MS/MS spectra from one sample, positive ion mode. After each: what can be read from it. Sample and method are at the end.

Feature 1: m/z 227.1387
strong (>30%): 97.0281 [C5H5O2+] 157.0607 [C6H9N2O3+ (C5H10 lost)]
medium (5-30%): 68.9976 [C3HO2+] 86.0601 [C4H8NO+] 114.0544 [C5H8NO2+] 129.0654 [C5H9N2O2+ (C6H10O lost)] 158.0632
weak (<5%): 98.0324 174.9848
What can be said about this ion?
Likely formula C11H18N2O3 ([M+H]+, ion C11H19N2O3+). Confidence 1.00. Elutes at 0.0 min.
Ranked candidates for C11H18N2O3 [M+H]+: pentobarbital, CCCC(C)C1(CC)C(=O)NC(=O)NC1=O 0.30; 5-ethyl-5-pentan-3-yl-1,3-diazinane-2,4,6-trione, CCC(CC)C1(CC)C(=O)NC(=O)NC1=O 0.06; Amobarbital, CCC1(CCC(C)C)C(=O)N=C(O)NC1=O 0.06; 5-ethyl-1-pentan-2-yl-1,3-diazinane-2,4,6-trione, CCCC(C)N1C(=O)NC(=O)C(CC)C1=O 0.05; something else 0.53

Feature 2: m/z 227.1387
strong (>30%): 97.0283 [C5H5O2+] 114.0553 [C5H8NO2+] 157.0604 [C6H9N2O3+ (C5H10 lost)]
medium (5-30%): 86.0613 129.0650 [C5H9N2O2+ (C6H10O lost)]
Best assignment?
Likely formula C11H18N2O3 ([M+H]+, ion C11H19N2O3+). Confidence 1.00. Elutes at 0.6 min.
Ranked candidates for C11H18N2O3 [M+H]+: pentobarbital, CCCC(C)C1(CC)C(=O)NC(=O)NC1=O 0.30; 5-ethyl-5-pentan-3-yl-1,3-diazinane-2,4,6-trione, CCC(CC)C1(CC)C(=O)NC(=O)NC1=O 0.06; Amobarbital, CCC1(CCC(C)C)C(=O)N=C(O)NC1=O 0.06; 5-ethyl-1-pentan-2-yl-1,3-diazinane-2,4,6-trione, CCCC(C)N1C(=O)NC(=O)C(CC)C1=O 0.05; something else 0.53

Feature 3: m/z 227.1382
strong (>30%): 97.0284 [C5H5O2+] 114.0552 [C5H8NO2+] 157.0609 [C6H9N2O3+ (C5H10 lost)]
medium (5-30%): 68.9976 [C3HO2+] 86.0612 129.0645 158.0654
weak (<5%): 69.0340 98.0326 174.9830
Which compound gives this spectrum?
Likely formula C11H18N2O3 ([M+H]+, ion C11H19N2O3+). Class: Azolidines. Confidence 1.00. Elutes at 1.1 min.
Ranked candidates for C11H18N2O3 [M+H]+: pentobarbital, CCCC(C)C1(CC)C(=O)NC(=O)NC1=O 0.30; 5-ethyl-5-pentan-3-yl-1,3-diazinane-2,4,6-trione, CCC(CC)C1(CC)C(=O)NC(=O)NC1=O 0.06; Amobarbital, CCC1(CCC(C)C)C(=O)N=C(O)NC1=O 0.06; 5-ethyl-1-pentan-2-yl-1,3-diazinane-2,4,6-trione, CCCC(C)N1C(=O)NC(=O)C(CC)C1=O 0.05; something else 0.53

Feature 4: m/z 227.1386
strong (>30%): 97.0284 [C5H5O2+] 157.0609 [C6H9N2O3+ (C5H10 lost)]
medium (5-30%): 86.0599 [C4H8NO+] 114.0541 [C5H8NO2+] 129.0636
weak (<5%): 69.0002 69.0344 98.0319 112.0394 184.9691
What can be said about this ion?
Likely formula C11H18N2O3 ([M+H]+, ion C11H19N2O3+). Confidence 1.00. Elutes at 1.1 min.
Ranked candidates for C11H18N2O3 [M+H]+: pentobarbital, CCCC(C)C1(CC)C(=O)NC(=O)NC1=O 0.30; 5-ethyl-5-pentan-3-yl-1,3-diazinane-2,4,6-trione, CCC(CC)C1(CC)C(=O)NC(=O)NC1=O 0.06; Amobarbital, CCC1(CCC(C)C)C(=O)N=C(O)NC1=O 0.06; 5-ethyl-1-pentan-2-yl-1,3-diazinane-2,4,6-trione, CCCC(C)N1C(=O)NC(=O)C(CC)C1=O 0.05; something else 0.53

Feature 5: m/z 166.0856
strong (>30%): 103.0541 [C8H7+ (CH5NO2 lost)] 120.0804 [C8H10N+ phenylalanine immonium]
medium (5-30%): 79.0553 84.9595 91.0550 [C7H7+ benzyl/tropylium] 93.0693 [C7H9+ (C2H3NO2 lost)] 95.0498 [C6H7O+ (C3H5NO lost)] 104.0584 105.0442 121.0832
Annotation?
Neutral formula C9H11NO2 ([M+H]+); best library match Phenylalanine, SMILES NC(Cc1ccccc1)C(=O)O. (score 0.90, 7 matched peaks). Elutes at 1.1 min.

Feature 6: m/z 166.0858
strong (>30%): 103.0538 [C8H7+ (CH5NO2 lost)] 120.0802 [C8H10N+ phenylalanine immonium]
medium (5-30%): 79.0552 84.9597 91.0535 [C7H7+ benzyl/tropylium] 93.0702 [C7H9+ (C2H3NO2 lost)] 95.0487 [C6H7O+ (C3H5NO lost)] 104.0576 105.0440 121.0833
Which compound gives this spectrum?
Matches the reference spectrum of Phenylalanine. Formula C9H11NO2, ion [M+H]+, structure NC(Cc1ccccc1)C(=O)O. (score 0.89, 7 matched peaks). Elutes at 1.2 min.

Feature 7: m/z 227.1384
strong (>30%): 97.0280 [C5H5O2+] 157.0610 [C6H9N2O3+ (C5H10 lost)]
medium (5-30%): 98.0332 114.0549 [C5H8NO2+] 129.0642
weak (<5%): 96.0451 [C5H6NO+] 158.0652
Which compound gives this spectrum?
Likely formula C11H18N2O3 ([M+H]+, ion C11H19N2O3+). Class: Azolidines. Confidence 1.00. Elutes at 1.6 min.
Ranked candidates for C11H18N2O3 [M+H]+: pentobarbital, CCCC(C)C1(CC)C(=O)NC(=O)NC1=O 0.30; 5-ethyl-5-pentan-3-yl-1,3-diazinane-2,4,6-trione, CCC(CC)C1(CC)C(=O)NC(=O)NC1=O 0.06; Amobarbital, CCC1(CCC(C)C)C(=O)N=C(O)NC1=O 0.06; 5-ethyl-1-pentan-2-yl-1,3-diazinane-2,4,6-trione, CCCC(C)N1C(=O)NC(=O)C(CC)C1=O 0.05; something else 0.53

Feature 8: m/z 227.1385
strong (>30%): 97.0282 [C5H5O2+] 157.0602 [C6H9N2O3+ (C5H10 lost)]
medium (5-30%): 114.0546 [C5H8NO2+] 129.0654 [C5H9N2O2+ (C6H10O lost)] 158.0633
Annotation?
Likely formula C11H18N2O3 ([M+H]+, ion C11H19N2O3+). Confidence 1.00. Elutes at 1.7 min.
Ranked candidates for C11H18N2O3 [M+H]+: pentobarbital, CCCC(C)C1(CC)C(=O)NC(=O)NC1=O 0.30; 5-ethyl-5-pentan-3-yl-1,3-diazinane-2,4,6-trione, CCC(CC)C1(CC)C(=O)NC(=O)NC1=O 0.06; Amobarbital, CCC1(CCC(C)C)C(=O)N=C(O)NC1=O 0.06; 5-ethyl-1-pentan-2-yl-1,3-diazinane-2,4,6-trione, CCCC(C)N1C(=O)NC(=O)C(CC)C1=O 0.05; something else 0.53

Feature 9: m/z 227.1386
strong (>30%): 97.0281 [C5H5O2+] 157.0603 [C6H9N2O3+ (C5H10 lost)]
medium (5-30%): 86.0614 114.0554 [C5H8NO2+] 129.0663 [C5H9N2O2+ (C6H10O lost)]
weak (<5%): 68.9978 [C3HO2+] 98.0329 158.0620
What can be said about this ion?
Likely formula C11H18N2O3 ([M+H]+, ion C11H19N2O3+). Class: Azolidines. Confidence 1.00. Elutes at 2.1 min.
Ranked candidates for C11H18N2O3 [M+H]+: pentobarbital, CCCC(C)C1(CC)C(=O)NC(=O)NC1=O 0.30; 5-ethyl-5-pentan-3-yl-1,3-diazinane-2,4,6-trione, CCC(CC)C1(CC)C(=O)NC(=O)NC1=O 0.06; Amobarbital, CCC1(CCC(C)C)C(=O)N=C(O)NC1=O 0.06; 5-ethyl-1-pentan-2-yl-1,3-diazinane-2,4,6-trione, CCCC(C)N1C(=O)NC(=O)C(CC)C1=O 0.05; something else 0.53

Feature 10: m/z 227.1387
strong (>30%): 97.0283 [C5H5O2+] 114.0536 157.0605 [C6H9N2O3+ (C5H10 lost)]
medium (5-30%): 68.9976 [C3HO2+] 86.0608 [C4H8NO+] 96.0445 [C5H6NO+] 98.0292 129.0650 [C5H9N2O2+ (C6H10O lost)]
weak (<5%): 158.0609
What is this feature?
Likely formula C11H18N2O3 ([M+H]+, ion C11H19N2O3+). Class: Azolidines. Confidence 1.00. Elutes at 2.2 min.
Ranked candidates for C11H18N2O3 [M+H]+: pentobarbital, CCCC(C)C1(CC)C(=O)NC(=O)NC1=O 0.30; 5-ethyl-5-pentan-3-yl-1,3-diazinane-2,4,6-trione, CCC(CC)C1(CC)C(=O)NC(=O)NC1=O 0.06; Amobarbital, CCC1(CCC(C)C)C(=O)N=C(O)NC1=O 0.06; 5-ethyl-1-pentan-2-yl-1,3-diazinane-2,4,6-trione, CCCC(C)N1C(=O)NC(=O)C(CC)C1=O 0.05; something else 0.53

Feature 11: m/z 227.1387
strong (>30%): 97.0281 [C5H5O2+] 114.0543 [C5H8NO2+] 157.0602 [C6H9N2O3+ (C5H10 lost)]
medium (5-30%): 86.0606 [C4H8NO+] 129.0648 [C5H9N2O2+ (C6H10O lost)]
weak (<5%): 69.0009 158.0680
Identity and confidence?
Likely formula C11H18N2O3 ([M+H]+, ion C11H19N2O3+). Confidence 1.00. Elutes at 2.7 min.
Ranked candidates for C11H18N2O3 [M+H]+: pentobarbital, CCCC(C)C1(CC)C(=O)NC(=O)NC1=O 0.30; 5-ethyl-5-pentan-3-yl-1,3-diazinane-2,4,6-trione, CCC(CC)C1(CC)C(=O)NC(=O)NC1=O 0.06; Amobarbital, CCC1(CCC(C)C)C(=O)N=C(O)NC1=O 0.06; 5-ethyl-1-pentan-2-yl-1,3-diazinane-2,4,6-trione, CCCC(C)N1C(=O)NC(=O)C(CC)C1=O 0.05; something else 0.53

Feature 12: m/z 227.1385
strong (>30%): 97.0280 [C5H5O2+] 157.0605 [C6H9N2O3+ (C5H10 lost)]
medium (5-30%): 68.9996 86.0614 114.0561 129.0673
weak (<5%): 98.0326 158.0649
Best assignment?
Likely formula C11H18N2O3 ([M+H]+, ion C11H19N2O3+). Confidence 1.00. Elutes at 2.7 min.
Ranked candidates for C11H18N2O3 [M+H]+: pentobarbital, CCCC(C)C1(CC)C(=O)NC(=O)NC1=O 0.30; 5-ethyl-5-pentan-3-yl-1,3-diazinane-2,4,6-trione, CCC(CC)C1(CC)C(=O)NC(=O)NC1=O 0.06; Amobarbital, CCC1(CCC(C)C)C(=O)N=C(O)NC1=O 0.06; 5-ethyl-1-pentan-2-yl-1,3-diazinane-2,4,6-trione, CCCC(C)N1C(=O)NC(=O)C(CC)C1=O 0.05; something else 0.53

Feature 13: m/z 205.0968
strong (>30%): 118.0645 [C8H8N+ (C3H5NO2 lost)] 130.0652 [C9H8N+ indolylmethyl (quinolinium)] 143.0724 [C10H9N+•] 144.0808 [C10H10N+ (CH3NO2 lost)] 146.0597 [C9H8NO+ (C2H5NO lost)]
medium (5-30%): 115.0550 [C9H7+ (C2H6N2O2 lost)] 132.0795 142.0645 [C10H8N+ (CH5NO2 lost)] 159.0899 188.0700 [C11H10NO2+ (NH3 lost)]
Identity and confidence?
Tryptophan, C11H12N2O2, [M+H]+, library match (level 2). SMILES NC(Cc1c[nH]c2ccccc12)C(=O)O. Elutes at 3.0 min.

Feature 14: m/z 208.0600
strong (>30%): 162.0544 [C9H8NO2+ (CH2O2 lost)]
medium (5-30%): 116.0490 [C8H6N+ (C2H4O4 lost)] 134.0608 144.0445 [C9H6NO+ (CH2O2 + H2O lost)] 163.0595
What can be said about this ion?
Likely formula C10H9NO4 ([M+H]+, ion C10H10NO4+). Class: Indoles and derivatives. Confidence 1.00. Elutes at 3.5 min.
Ranked candidates for C10H9NO4 [M+H]+: 2-(7-hydroxy-2-oxo-1,3-dihydroindol-3-yl)acetic acid, O=C(O)CC1C(=O)Nc2c(O)cccc21 0.14; 2-(6-hydroxy-2-oxo-1,3-dihydroindol-3-yl)acetic acid, O=C(O)CC1C(=O)Nc2cc(O)ccc21 0.05; 2-(5-hydroxy-2-oxo-1,3-dihydroindol-3-yl)acetic acid, O=C(O)CC1C(=O)Nc2ccc(O)cc21 (in silico) 0.03; something else 0.78

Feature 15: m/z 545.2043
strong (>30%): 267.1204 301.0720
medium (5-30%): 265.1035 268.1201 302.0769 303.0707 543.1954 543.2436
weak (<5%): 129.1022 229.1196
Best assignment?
Not annotated. Elutes at 4.0 min.

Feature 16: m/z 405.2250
strong (>30%): 405.2249 [C21H34NaO6+ precursor]
medium (5-30%): 387.2145 [C21H32NaO5+ (H2O lost)] 403.2099
weak (<5%): 403.2760
Annotation?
The ion is C21H34NaO6+. Confidence 0.94. Elutes at 4.1 min.
Ranked candidates for C21H34O6 [M+Na]+: Stemphyloxin I, CCC(CO)C1C(C)(O)C(=O)C2CC(C)(O)CC(C)C2C1(C)C(=O)C=CO 0.22; something else 0.78

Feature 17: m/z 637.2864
strong (>30%): 311.1403 [C21H17N3+•] 452.2180 [C25H30N3O5+] 453.2227 478.1981
medium (5-30%): 307.1664 [C19H21N3O+•] 337.1164 339.1332 [C19H19N2O4+] 479.2035 [C26H29N3O6+•] 619.2784 621.2896
Best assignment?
Likely formula C33H40N4O9 ([M+H]+, ion C33H41N4O9+). Confidence 0.93. Elutes at 4.3 min.
Ranked candidates for C33H40N4O9 [M+H]+: CC1=C(CCC(=O)O)C(=Cc2[nH]c(CC3NC(=O)C(C(O)CO)=C3C)c(C)c2CCC(=O)O)N=C1C=C1NC(=O)C(C)=C1CCO (in silico) 0.06; Cc1c(C=O)[nH]c(Cc2[nH]c3c(c2C)C(=O)C(C(=O)O)C3c2[nH]c(CC3NC(=O)C(CO)C3C)c(C)c2CCC(=O)O)c1CCO (in silico) 0.04; something else 0.90

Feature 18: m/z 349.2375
strong (>30%): 107.0849 [C8H11+] 133.1007 [C10H13+] 145.1009 [C11H13+] 147.1162 [C11H15+] 159.1167 [C12H15+] 171.1164 [C13H15+] 253.1950 [C19H25+ (C2H8O4 lost)] 271.2052 [C19H27O+ (C2H6O3 lost)] 289.2161 [C19H29O2+ (C2H4O2 lost)] 313.2172
What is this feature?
The ion is C21H33O4+. Confidence 1.00. Elutes at 5.1 min.

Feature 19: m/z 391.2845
strong (>30%): 147.1164 [C11H15+] 159.1169 [C12H15+] 161.1327 [C12H17+] 337.2504 355.2635 [C24H35O2+ (2 H2O lost)]
medium (5-30%): 133.1002 [C10H13+] 135.1169 [C10H15+] 145.1003 [C11H13+] 173.1321 [C13H17+] 356.2664
What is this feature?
Likely formula C24H38O4 ([M+H]+, ion C24H39O4+). Confidence 0.81. Elutes at 5.5 min.
Ranked candidates: CC(CCC(=O)O)C1CCC2C3CC(=O)C4CC(O)CCC4(C)C3CCC12C as [M+H]+ 0.16; 3beta,7beta-Dihydroxychol-5-en-24-oic Acid, CC(CCC(=O)O)C1CCC2C3C(O)C=C4CC(O)CCC4(C)C3CCC12C as [M+H]+ 0.06; Muricholic acid, CC(CCC(=O)O)C1CCC2C3C(O)C(O)C4CC(O)CCC4(C)C3CCC12C as [M+H-H2O]+ 0.04; 12alpha-hydroxy-3-oxo-5beta-cholan-24-oate, CC(CCC(=O)O)C1CCC2C3CCC4CC(=O)CCC4(C)C3CC(O)C12C as [M+H]+ 0.04; something else 0.70

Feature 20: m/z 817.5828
strong (>30%): 355.2633 [C24H35O2+] 373.2742 [C24H37O3+]
medium (5-30%): 159.1179 337.2527 [C24H33O+] 356.2672 374.2772
weak (<5%): 357.2706
Best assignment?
The ion is C48H81O10+. Confidence 1.00. Elutes at 5.5 min.
Ranked candidates for C24H40O5 [2M+H]+: cholic acid, CC(CCC(=O)O)C1CCC2C3C(O)CC4CC(O)CCC4(C)C3CC(O)C12C 0.30; something else 0.70

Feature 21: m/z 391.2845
strong (>30%): 159.1170 [C12H15+] 355.2630 [C24H35O2+ (2 H2O lost)]
medium (5-30%): 133.1002 [C10H13+] 135.1162 [C10H15+] 145.1004 [C11H13+] 147.1167 [C11H15+] 161.1315 [C12H17+] 213.1624 337.2526 [C24H33O+ (3 H2O lost)] 356.2668
Which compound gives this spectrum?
cholic acid, CC(CCC(=O)O)C1CCC2C3C(O)CC4CC(O)CCC4(C)C3CC(O)C12C or a close isomer (C24H40O5, [M+H-H2O]+). Confidence 0.95. Elutes at 5.6 min.
Ranked candidates: 3alpha,12alpha-Dihydroxy-5beta-chol-8-en-24-oic Acid, CC(CCC(=O)O)C1CCC2C3=C(CC(O)C21C)C1(C)CCC(O)CC1CC3 as [M+H]+ 0.16; cholic acid, CC(CCC(=O)O)C1CCC2C3C(O)CC4CC(O)CCC4(C)C3CC(O)C12C as [M+H-H2O]+ 0.10; avicholic acid, CC(CCC(=O)O)C1C(O)CC2C3C(O)CC4CC(O)CCC4(C)C3CCC21C as [M+H-H2O]+ 0.03; something else 0.71

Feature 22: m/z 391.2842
strong (>30%): 159.1161 [C12H15+] 355.2628 [C24H35O2+ (2 H2O lost)]
medium (5-30%): 135.1158 [C10H15+] 145.1011 [C11H13+] 147.1160 [C11H15+] 161.1322 [C12H17+] 173.1318 [C13H17+] 199.1476 [C15H19+] 337.2519 [C24H33O+ (3 H2O lost)] 356.2662
Identity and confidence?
Likely formula C24H38O4 ([M+H]+, ion C24H39O4+). Confidence 0.81. Elutes at 5.7 min.
Ranked candidates: CC(CCC(=O)O)C1CCC2C3CC(=O)C4CC(O)CCC4(C)C3CCC12C as [M+H]+ 0.16; 3beta,7beta-Dihydroxychol-5-en-24-oic Acid, CC(CCC(=O)O)C1CCC2C3C(O)C=C4CC(O)CCC4(C)C3CCC12C as [M+H]+ 0.06; Muricholic acid, CC(CCC(=O)O)C1CCC2C3C(O)C(O)C4CC(O)CCC4(C)C3CCC12C as [M+H-H2O]+ 0.04; 12alpha-hydroxy-3-oxo-5beta-cholan-24-oate, CC(CCC(=O)O)C1CCC2C3CCC4CC(=O)CCC4(C)C3CC(O)C12C as [M+H]+ 0.04; something else 0.70

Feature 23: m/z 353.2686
strong (>30%): 95.0855 [C7H11+] 107.0855 [C8H11+] 109.1010 [C8H13+] 121.1011 [C9H13+] 133.1011 [C10H13+] 135.1163 [C10H15+] 147.1163 [C11H15+] 149.1319 [C11H17+] 189.1626 [C14H21+] 317.2479 [C21H33O2+ (2 H2O lost)]
What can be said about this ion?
Likely formula C21H36O4 ([M+H]+, ion C21H37O4+). Confidence 0.85. Elutes at 5.8 min.

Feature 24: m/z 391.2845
strong (>30%): 133.1010 [C10H13+] 159.1165 [C12H15+] 355.2632 [C24H35O2+ (2 H2O lost)]
medium (5-30%): 105.0693 [C8H9+] 145.1008 [C11H13+] 147.1161 [C11H15+] 161.1321 [C12H17+] 213.1632 [C16H21+] 356.2669 373.2737 [C24H37O3+ (H2O lost)]
Annotation?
Likely formula C24H38O4 ([M+H]+, ion C24H39O4+). Confidence 0.81. Elutes at 6.2 min.
Ranked candidates for C24H38O4 [M+H]+: CC(CCC(=O)O)C1CCC2C3CC(=O)C4CC(O)CCC4(C)C3CCC12C 0.09; 3beta,7beta-Dihydroxychol-5-en-24-oic Acid, CC(CCC(=O)O)C1CCC2C3C(O)C=C4CC(O)CCC4(C)C3CCC12C 0.05; something else 0.86

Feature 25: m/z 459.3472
strong (>30%): 173.1324 [C13H17+] 175.1471 [C13H19+] 177.1642 [C13H21+] 187.1481 [C14H19+] 189.1634 [C14H21+] 201.1635 [C15H21+] 233.1527 [C15H21O2+] 247.1691 [C16H23O2+]
medium (5-30%): 145.1002 [C11H13+] 161.1324 [C12H17+]
Which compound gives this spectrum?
Likely formula C29H46O4 ([M+H]+, ion C29H47O4+). Confidence 0.98. Elutes at 6.7 min.

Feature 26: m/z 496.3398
strong (>30%): 184.0734 [C5H15NO4P+]
medium (5-30%): 124.9988 [C2H6O4P+] 185.0785 313.2774
What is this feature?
The ion is C24H51NO7P+. Class: Glycerophospholipids. Confidence 0.99. Elutes at 7.0 min.

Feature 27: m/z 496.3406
strong (>30%): 184.0730 [C5H15NO4P+]
medium (5-30%): 104.1068 [C5H14NO+] 124.9992 [C2H6O4P+] 185.0759 496.3416 [C24H51NO7P+ precursor]
weak (<5%): 86.0959 [C5H12N+] 313.2759
Which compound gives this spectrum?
Level 3: LPC 16:0 | C24H50NO7P | [M+H]+. Elutes at 7.1 min.

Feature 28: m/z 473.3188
strong (>30%): 305.1297 [C17H22O3P+] 361.1918 [C21H30O3P+]
medium (5-30%): 249.0647 306.1311 307.1087 362.1953 363.1699 417.2565 471.3282
What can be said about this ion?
Likely formula C29H45O3P ([M+H]+, ion C29H46O3P+). Class: Benzene and substituted derivatives. Confidence 0.93. Elutes at 9.7 min.
Ranked candidates for C29H45O3P [M+H]+: CC(C)(C)c1ccc(OP(C)(=O)Oc2ccc(C(C)(C)C)cc2C(C)(C)C)c(C(C)(C)C)c1 0.25; bis(2,4-ditert-butylphenyl) methyl phosphite, COP(Oc1ccc(C(C)(C)C)cc1C(C)(C)C)Oc1ccc(C(C)(C)C)cc1C(C)(C)C 0.14; Cc1cc(C(C)(C)C)c(OP(O)Oc2ccc(C(C)(C)C)cc2C(C)(C)C)c(C(C)(C)C)c1 0.11; something else 0.50

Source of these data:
Species: Rattus norvegicus
Acquired on: impact
Run details: method: C18 reversed-phase UHPLC, positive mode, Bruker maXis Impact; material: cecal content
MassIVE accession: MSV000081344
